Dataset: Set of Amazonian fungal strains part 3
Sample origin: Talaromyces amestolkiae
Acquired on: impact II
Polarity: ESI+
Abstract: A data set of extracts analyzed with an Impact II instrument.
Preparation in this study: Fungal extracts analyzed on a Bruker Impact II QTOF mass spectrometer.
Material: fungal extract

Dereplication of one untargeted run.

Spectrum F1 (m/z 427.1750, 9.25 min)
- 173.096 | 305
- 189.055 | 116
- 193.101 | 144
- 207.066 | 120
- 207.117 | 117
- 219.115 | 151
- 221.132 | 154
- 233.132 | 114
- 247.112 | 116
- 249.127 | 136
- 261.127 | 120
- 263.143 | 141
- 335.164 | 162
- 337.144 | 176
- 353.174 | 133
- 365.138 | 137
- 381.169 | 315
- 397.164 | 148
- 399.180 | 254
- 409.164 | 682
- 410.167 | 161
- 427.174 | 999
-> Ion formula C24H27O7+; adduct and structure open.
Peak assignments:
  427.174 C24H27O7+ precursor
  409.164 C24H25O6+
  399.180 C23H27O6+
  397.164 C23H25O6+
  381.169 C23H25O5+
  365.138 C22H21O5+
  353.174 C22H25O4+
  337.144 C21H21O4+
  335.164 C22H23O3+
  263.143 C19H19O+
  261.127 C19H17O+
  249.127 C18H17O+
  247.112 C18H15O+
  233.132 C18H17+
  221.132 C17H17+
  207.117 C16H15+
  207.066 C11H11O4+
  193.101 C15H13+
  189.055 C11H9O3+
  173.096 C12H13O+

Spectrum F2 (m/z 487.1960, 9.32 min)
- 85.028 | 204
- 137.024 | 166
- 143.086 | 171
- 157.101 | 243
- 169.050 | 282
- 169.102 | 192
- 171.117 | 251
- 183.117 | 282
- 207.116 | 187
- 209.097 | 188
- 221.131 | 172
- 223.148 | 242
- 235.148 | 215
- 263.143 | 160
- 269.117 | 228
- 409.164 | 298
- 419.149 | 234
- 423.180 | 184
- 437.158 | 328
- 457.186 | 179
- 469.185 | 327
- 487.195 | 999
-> Ion formula C26H31O9+; adduct and structure open.
Peak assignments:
  487.195 C26H31O9+ precursor
  469.185 C26H29O8+
  457.186 C25H29O8+
  437.158 C25H25O7+
  423.180 C25H27O6+
  419.149 C25H23O6+
  409.164 C24H25O6+
  269.117 C17H17O3+
  263.143 C19H19O+
  235.148 C18H19+
  223.148 C17H19+
  209.097 C15H13O+
  207.116 C16H15+
  183.117 C14H15+
  171.117 C13H15+
  169.102 C13H13+
  169.050 C8H9O4+
  157.101 C12H13+
  143.086 C11H11+
  137.024 C7H5O3+
  85.028 C4H5O2+

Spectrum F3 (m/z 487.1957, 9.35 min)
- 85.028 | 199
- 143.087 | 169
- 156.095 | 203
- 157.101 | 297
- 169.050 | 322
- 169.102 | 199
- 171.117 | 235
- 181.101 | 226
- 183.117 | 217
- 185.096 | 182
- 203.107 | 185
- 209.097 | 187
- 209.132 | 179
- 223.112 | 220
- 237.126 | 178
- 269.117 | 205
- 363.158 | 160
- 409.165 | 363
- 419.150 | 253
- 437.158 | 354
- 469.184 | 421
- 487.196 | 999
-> Ion formula C26H31O9+; adduct and structure open.
Peak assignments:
  487.196 C26H31O9+ precursor
  469.184 C26H29O8+
  437.158 C25H25O7+
  419.150 C25H23O6+
  409.165 C24H25O6+
  363.158 C23H23O4+
  269.117 C17H17O3+
  223.112 C16H15O+
  209.132 C16H17+
  209.097 C15H13O+
  203.107 C13H15O2+
  185.096 C13H13O+
  183.117 C14H15+
  181.101 C14H13+
  171.117 C13H15+
  169.102 C13H13+
  169.050 C8H9O4+
  157.101 C12H13+
  85.028 C4H5O2+

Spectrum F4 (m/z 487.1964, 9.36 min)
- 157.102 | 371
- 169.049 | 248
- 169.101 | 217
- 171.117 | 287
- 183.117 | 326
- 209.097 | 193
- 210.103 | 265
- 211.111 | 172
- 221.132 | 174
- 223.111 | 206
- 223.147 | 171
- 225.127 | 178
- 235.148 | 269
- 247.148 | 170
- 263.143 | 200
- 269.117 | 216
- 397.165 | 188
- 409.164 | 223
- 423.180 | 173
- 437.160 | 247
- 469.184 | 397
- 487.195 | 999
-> Ion formula C26H31O9+; adduct and structure open.
Peak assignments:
  487.195 C26H31O9+ precursor
  469.184 C26H29O8+
  437.160 C25H25O7+
  423.180 C25H27O6+
  409.164 C24H25O6+
  397.165 C23H25O6+
  269.117 C17H17O3+
  263.143 C19H19O+
  247.148 C19H19+
  235.148 C18H19+
  225.127 C16H17O+
  223.111 C16H15O+
  221.132 C17H17+
  210.103 C15H14O+•
  209.097 C15H13O+
  183.117 C14H15+
  171.117 C13H15+
  169.101 C13H13+
  169.049 C8H9O4+
  157.102 C12H13+

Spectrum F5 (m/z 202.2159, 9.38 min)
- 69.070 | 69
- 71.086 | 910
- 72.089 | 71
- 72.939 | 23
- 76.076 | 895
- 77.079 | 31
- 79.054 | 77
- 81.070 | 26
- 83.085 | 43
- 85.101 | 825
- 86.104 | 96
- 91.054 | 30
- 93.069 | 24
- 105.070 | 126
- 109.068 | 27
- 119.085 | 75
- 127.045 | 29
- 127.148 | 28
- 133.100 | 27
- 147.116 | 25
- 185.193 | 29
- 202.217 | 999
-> Ion C12H28NO+, likely [M+H]+ of C12H27NO; structure open.
Peak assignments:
  202.217 C12H28NO+ precursor
  85.101 C6H13+
  83.085 C6H11+
  76.076 C3H10NO+
  71.086 C5H11+
  69.070 C5H9+

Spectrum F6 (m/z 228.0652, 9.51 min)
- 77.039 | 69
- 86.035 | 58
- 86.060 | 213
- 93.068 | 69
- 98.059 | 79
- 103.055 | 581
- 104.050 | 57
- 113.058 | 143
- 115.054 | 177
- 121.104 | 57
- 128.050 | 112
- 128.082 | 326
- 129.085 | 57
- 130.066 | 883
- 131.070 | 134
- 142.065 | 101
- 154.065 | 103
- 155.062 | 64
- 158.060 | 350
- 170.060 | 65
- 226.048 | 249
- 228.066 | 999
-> Ion formula C13H10NO3+; adduct and structure open.
Peak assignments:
  228.066 C13H10NO3+ precursor
  170.060 C11H8NO+
  158.060 C10H8NO+
  154.065 C11H8N+
  142.065 C10H8N+
  130.066 C9H8N+
  128.050 C9H6N+
  115.054 C9H7+
  104.050 C7H6N+
  103.055 C8H7+
  77.039 C6H5+

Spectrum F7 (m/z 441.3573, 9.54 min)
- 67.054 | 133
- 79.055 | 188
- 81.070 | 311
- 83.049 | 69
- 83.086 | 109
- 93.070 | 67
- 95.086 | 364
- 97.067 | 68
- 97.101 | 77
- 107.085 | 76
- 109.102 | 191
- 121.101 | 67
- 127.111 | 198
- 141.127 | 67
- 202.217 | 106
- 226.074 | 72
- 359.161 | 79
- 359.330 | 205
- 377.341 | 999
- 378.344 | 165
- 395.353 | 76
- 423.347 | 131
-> Ion C26H49O5+, likely [M+H]+ of C26H48O5; structure open.
Peak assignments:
  423.347 C26H47O4+
  395.353 C25H47O3+
  377.341 C25H45O2+
  359.330 C25H43O+
  141.127 C9H17O+
  127.111 C8H15O+
  121.101 C9H13+
  109.102 C8H13+
  107.085 C8H11+
  97.101 C7H13+
  95.086 C7H11+
  93.070 C7H9+
  83.086 C6H11+
  83.049 C5H7O+
  81.070 C6H9+
  79.055 C6H7+
  67.054 C5H7+

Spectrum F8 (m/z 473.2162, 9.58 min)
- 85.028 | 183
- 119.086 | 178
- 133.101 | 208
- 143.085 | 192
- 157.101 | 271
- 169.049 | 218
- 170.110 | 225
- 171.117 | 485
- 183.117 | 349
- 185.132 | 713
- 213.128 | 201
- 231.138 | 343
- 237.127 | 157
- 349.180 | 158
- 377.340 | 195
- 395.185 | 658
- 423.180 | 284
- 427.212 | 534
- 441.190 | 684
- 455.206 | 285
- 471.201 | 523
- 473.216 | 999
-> Ion formula C26H33O8+; adduct and structure open.
Peak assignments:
  473.216 C26H33O8+ precursor
  455.206 C26H31O7+
  441.190 C25H29O7+
  427.212 C25H31O6+
  423.180 C25H27O6+
  395.185 C24H27O5+
  349.180 C23H25O3+
  237.127 C17H17O+
  231.138 C15H19O2+
  213.128 C15H17O+
  185.132 C14H17+
  183.117 C14H15+
  171.117 C13H15+
  170.110 C13H14+•
  169.049 C8H9O4+
  157.101 C12H13+
  143.085 C11H11+
  133.101 C10H13+
  119.086 C9H11+
  85.028 C4H5O2+

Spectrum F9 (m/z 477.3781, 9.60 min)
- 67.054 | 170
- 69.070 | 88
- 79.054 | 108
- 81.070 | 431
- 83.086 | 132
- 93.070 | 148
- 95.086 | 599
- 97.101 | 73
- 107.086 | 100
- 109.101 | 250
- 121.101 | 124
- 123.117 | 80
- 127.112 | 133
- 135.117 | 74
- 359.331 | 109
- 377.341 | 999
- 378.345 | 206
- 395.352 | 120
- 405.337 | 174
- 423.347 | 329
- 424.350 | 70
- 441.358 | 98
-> Ion C26H53O7+, likely [M+H]+ of C26H52O7; structure open.
Peak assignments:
  441.358 C26H49O5+
  423.347 C26H47O4+
  405.337 C26H45O3+
  395.352 C25H47O3+
  377.341 C25H45O2+
  359.331 C25H43O+
  135.117 C10H15+
  127.112 C8H15O+
  123.117 C9H15+
  121.101 C9H13+
  109.101 C8H13+
  107.086 C8H11+
  97.101 C7H13+
  95.086 C7H11+
  93.070 C7H9+
  83.086 C6H11+
  81.070 C6H9+
  79.054 C6H7+
  69.070 C5H9+
  67.054 C5H7+

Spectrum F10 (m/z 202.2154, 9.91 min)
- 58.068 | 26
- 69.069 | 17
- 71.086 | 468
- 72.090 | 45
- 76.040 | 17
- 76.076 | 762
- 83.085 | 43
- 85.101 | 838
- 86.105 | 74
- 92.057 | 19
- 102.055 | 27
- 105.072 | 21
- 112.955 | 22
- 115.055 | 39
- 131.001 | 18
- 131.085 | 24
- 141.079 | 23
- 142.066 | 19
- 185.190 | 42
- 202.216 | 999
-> Ion C12H28NO+, likely [M+H]+ of C12H27NO; structure open.
Peak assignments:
  202.216 C12H28NO+ precursor
  185.190 C12H25O+
  85.101 C6H13+
  83.085 C6H11+
  76.076 C3H10NO+
  71.086 C5H11+

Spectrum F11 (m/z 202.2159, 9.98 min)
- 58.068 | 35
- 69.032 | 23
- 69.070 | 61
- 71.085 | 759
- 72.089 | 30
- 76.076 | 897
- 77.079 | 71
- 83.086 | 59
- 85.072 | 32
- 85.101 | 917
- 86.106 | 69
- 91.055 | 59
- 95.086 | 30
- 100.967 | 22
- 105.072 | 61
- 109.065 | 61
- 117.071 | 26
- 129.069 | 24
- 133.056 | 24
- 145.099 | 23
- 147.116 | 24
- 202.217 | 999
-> Ion C12H28NO+, likely [M+H]+ of C12H27NO; structure open.
Peak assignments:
  202.217 C12H28NO+ precursor
  85.101 C6H13+
  83.086 C6H11+
  76.076 C3H10NO+
  71.085 C5H11+
  69.070 C5H9+

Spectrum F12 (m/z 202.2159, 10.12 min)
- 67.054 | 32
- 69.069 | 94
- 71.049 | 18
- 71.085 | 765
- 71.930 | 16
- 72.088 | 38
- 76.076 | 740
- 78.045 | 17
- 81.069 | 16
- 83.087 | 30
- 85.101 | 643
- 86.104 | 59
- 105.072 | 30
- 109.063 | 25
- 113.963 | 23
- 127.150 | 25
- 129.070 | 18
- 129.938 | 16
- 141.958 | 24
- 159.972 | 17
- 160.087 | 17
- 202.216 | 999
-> Ion C12H28NO+, likely [M+H]+ of C12H27NO; structure open.
Peak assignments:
  202.216 C12H28NO+ precursor
  85.101 C6H13+
  76.076 C3H10NO+
  71.085 C5H11+
  67.054 C5H7+

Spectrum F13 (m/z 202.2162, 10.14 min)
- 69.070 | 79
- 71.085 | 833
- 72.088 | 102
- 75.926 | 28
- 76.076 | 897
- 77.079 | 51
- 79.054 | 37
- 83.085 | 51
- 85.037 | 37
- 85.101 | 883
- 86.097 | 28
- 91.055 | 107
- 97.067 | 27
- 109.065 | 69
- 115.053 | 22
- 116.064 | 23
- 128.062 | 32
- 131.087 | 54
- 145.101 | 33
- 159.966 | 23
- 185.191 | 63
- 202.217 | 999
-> Ion C12H28NO+, likely [M+H]+ of C12H27NO; structure open.
Peak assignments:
  202.217 C12H28NO+ precursor
  185.191 C12H25O+
  85.101 C6H13+
  83.085 C6H11+
  76.076 C3H10NO+
  71.085 C5H11+
  69.070 C5H9+

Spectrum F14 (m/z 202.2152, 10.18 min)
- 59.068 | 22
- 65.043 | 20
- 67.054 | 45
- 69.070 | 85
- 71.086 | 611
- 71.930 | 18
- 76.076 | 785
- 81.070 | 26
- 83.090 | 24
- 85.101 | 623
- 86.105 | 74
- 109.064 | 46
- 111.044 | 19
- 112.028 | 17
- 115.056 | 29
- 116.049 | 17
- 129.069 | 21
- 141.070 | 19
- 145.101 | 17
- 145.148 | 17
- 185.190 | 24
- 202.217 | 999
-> Ion C12H28NO+, likely [M+H]+ of C12H27NO; structure open.
Peak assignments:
  202.217 C12H28NO+ precursor
  85.101 C6H13+
  76.076 C3H10NO+
  71.086 C5H11+
  69.070 C5H9+
  67.054 C5H7+

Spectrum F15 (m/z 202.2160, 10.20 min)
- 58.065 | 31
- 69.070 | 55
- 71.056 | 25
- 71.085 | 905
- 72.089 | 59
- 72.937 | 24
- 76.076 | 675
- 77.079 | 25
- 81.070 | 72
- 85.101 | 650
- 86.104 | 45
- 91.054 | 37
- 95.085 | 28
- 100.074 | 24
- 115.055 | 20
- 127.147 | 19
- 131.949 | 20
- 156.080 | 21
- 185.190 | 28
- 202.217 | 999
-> Ion C12H28NO+, likely [M+H]+ of C12H27NO; structure open.
Peak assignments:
  202.217 C12H28NO+ precursor
  85.101 C6H13+
  81.070 C6H9+
  76.076 C3H10NO+
  71.085 C5H11+
  69.070 C5H9+

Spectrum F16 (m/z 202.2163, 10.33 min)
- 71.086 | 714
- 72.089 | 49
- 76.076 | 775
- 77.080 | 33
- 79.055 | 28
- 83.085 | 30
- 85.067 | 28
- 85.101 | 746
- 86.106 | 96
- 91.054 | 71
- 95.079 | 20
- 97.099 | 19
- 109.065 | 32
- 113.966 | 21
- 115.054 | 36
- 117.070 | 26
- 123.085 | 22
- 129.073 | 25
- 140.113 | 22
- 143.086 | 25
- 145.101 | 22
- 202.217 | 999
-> Ion C12H28NO+, likely [M+H]+ of C12H27NO; structure open.
Peak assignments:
  202.217 C12H28NO+ precursor
  85.101 C6H13+
  76.076 C3H10NO+
  71.086 C5H11+

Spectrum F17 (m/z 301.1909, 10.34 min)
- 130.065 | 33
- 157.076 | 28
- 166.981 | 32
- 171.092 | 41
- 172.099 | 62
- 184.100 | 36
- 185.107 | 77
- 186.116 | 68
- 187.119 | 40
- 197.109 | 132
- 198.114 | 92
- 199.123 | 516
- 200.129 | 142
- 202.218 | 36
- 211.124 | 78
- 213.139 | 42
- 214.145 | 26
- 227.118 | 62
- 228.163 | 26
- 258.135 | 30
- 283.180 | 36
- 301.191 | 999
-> Ion C18H25N2O2+, likely [M+H]+ of C18H24N2O2; structure open.
Peak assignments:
  301.191 C18H25N2O2+ precursor
  283.180 C18H23N2O+
  227.118 C14H15N2O+
  213.139 C14H17N2+
  211.124 C14H15N2+
  199.123 C13H15N2+
  186.116 C12H14N2+•
  185.107 C12H13N2+
  171.092 C11H11N2+
  157.076 C10H9N2+
  130.065 C9H8N+

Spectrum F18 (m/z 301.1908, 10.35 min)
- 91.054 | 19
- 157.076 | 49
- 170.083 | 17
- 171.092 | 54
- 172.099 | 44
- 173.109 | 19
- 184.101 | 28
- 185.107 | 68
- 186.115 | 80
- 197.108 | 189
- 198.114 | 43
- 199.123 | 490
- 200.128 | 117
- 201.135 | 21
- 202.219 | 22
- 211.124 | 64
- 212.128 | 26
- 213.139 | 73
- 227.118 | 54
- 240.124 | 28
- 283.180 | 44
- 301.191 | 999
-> Ion C18H25N2O2+, likely [M+H]+ of C18H24N2O2; structure open.
Peak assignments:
  301.191 C18H25N2O2+ precursor
  283.180 C18H23N2O+
  227.118 C14H15N2O+
  213.139 C14H17N2+
  211.124 C14H15N2+
  199.123 C13H15N2+
  197.108 C13H13N2+
  186.115 C12H14N2+•
  185.107 C12H13N2+
  171.092 C11H11N2+
  157.076 C10H9N2+

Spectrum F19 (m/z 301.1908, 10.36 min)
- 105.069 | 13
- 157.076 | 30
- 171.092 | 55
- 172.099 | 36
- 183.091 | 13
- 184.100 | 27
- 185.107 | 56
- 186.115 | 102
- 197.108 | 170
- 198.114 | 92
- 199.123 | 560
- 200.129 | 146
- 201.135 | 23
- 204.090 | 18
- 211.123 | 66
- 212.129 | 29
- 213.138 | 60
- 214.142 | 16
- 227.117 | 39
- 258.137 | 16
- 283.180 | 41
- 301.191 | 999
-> Ion C18H25N2O2+, likely [M+H]+ of C18H24N2O2; structure open.
Peak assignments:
  301.191 C18H25N2O2+ precursor
  283.180 C18H23N2O+
  213.138 C14H17N2+
  211.123 C14H15N2+
  199.123 C13H15N2+
  197.108 C13H13N2+
  186.115 C12H14N2+•
  185.107 C12H13N2+
  171.092 C11H11N2+
  157.076 C10H9N2+

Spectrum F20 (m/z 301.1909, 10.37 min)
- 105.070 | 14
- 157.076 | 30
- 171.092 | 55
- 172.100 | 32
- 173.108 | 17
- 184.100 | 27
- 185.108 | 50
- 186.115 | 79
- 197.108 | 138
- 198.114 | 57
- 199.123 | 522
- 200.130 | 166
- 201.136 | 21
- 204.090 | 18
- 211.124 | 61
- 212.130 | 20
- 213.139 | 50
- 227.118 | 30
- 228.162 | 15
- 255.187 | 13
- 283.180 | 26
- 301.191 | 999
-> Ion C18H25N2O2+, likely [M+H]+ of C18H24N2O2; structure open.
Peak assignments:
  301.191 C18H25N2O2+ precursor
  283.180 C18H23N2O+
  227.118 C14H15N2O+
  213.139 C14H17N2+
  211.124 C14H15N2+
  199.123 C13H15N2+
  197.108 C13H13N2+
  186.115 C12H14N2+•
  185.108 C12H13N2+
  171.092 C11H11N2+
  157.076 C10H9N2+

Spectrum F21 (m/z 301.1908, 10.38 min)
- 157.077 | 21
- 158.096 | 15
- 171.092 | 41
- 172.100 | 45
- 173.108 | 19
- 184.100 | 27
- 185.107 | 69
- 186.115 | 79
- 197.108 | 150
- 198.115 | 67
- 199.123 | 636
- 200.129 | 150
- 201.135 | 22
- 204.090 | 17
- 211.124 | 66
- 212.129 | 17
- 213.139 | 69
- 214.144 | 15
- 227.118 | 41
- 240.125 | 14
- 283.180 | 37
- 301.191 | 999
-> Ion C18H25N2O2+, likely [M+H]+ of C18H24N2O2; structure open.
Peak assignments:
  301.191 C18H25N2O2+ precursor
  283.180 C18H23N2O+
  227.118 C14H15N2O+
  213.139 C14H17N2+
  211.124 C14H15N2+
  199.123 C13H15N2+
  198.115 C13H14N2+•
  197.108 C13H13N2+
  186.115 C12H14N2+•
  185.107 C12H13N2+
  171.092 C11H11N2+

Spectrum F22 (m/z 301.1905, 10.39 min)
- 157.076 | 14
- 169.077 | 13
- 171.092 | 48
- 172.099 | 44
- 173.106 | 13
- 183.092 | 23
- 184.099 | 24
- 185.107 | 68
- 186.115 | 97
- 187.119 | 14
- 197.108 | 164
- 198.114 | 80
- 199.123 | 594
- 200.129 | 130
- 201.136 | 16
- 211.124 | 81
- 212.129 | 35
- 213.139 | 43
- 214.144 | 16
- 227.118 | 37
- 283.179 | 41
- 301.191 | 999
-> Ion C18H25N2O2+, likely [M+H]+ of C18H24N2O2; structure open.
Peak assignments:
  301.191 C18H25N2O2+ precursor
  227.118 C14H15N2O+
  213.139 C14H17N2+
  211.124 C14H15N2+
  199.123 C13H15N2+
  197.108 C13H13N2+
  186.115 C12H14N2+•
  185.107 C12H13N2+
  171.092 C11H11N2+

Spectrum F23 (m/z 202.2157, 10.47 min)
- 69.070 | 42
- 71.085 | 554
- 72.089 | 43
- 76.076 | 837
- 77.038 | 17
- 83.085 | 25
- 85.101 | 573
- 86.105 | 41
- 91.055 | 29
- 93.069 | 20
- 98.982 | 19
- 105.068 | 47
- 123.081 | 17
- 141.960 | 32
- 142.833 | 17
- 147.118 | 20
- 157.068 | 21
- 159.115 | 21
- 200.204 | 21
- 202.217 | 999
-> Ion C12H28NO+, likely [M+H]+ of C12H27NO; structure open.
Peak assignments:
  202.217 C12H28NO+ precursor
  85.101 C6H13+
  76.076 C3H10NO+
  71.085 C5H11+
  69.070 C5H9+

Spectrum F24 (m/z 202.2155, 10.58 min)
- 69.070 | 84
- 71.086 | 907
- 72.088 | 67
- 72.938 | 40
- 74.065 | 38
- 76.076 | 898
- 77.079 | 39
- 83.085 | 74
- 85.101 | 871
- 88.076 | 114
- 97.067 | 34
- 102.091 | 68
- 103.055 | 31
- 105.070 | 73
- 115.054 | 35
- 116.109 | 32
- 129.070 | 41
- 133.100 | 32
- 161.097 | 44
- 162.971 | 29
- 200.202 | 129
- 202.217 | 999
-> Ion C12H28NO+, likely [M+H]+ of C12H27NO; structure open.
Peak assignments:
  202.217 C12H28NO+ precursor
  102.091 C5H12NO+
  88.076 C4H10NO+
  85.101 C6H13+
  83.085 C6H11+
  76.076 C3H10NO+
  71.086 C5H11+
  69.070 C5H9+

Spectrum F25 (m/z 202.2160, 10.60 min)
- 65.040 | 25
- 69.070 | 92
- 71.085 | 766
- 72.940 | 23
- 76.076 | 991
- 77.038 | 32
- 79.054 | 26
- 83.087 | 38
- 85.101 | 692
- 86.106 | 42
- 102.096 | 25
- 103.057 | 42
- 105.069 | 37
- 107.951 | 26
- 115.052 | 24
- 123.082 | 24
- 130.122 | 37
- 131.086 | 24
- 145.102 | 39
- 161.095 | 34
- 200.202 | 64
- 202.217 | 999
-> Ion C12H28NO+, likely [M+H]+ of C12H27NO; structure open.
Peak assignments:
  202.217 C12H28NO+ precursor
  85.101 C6H13+
  76.076 C3H10NO+
  71.085 C5H11+
  69.070 C5H9+
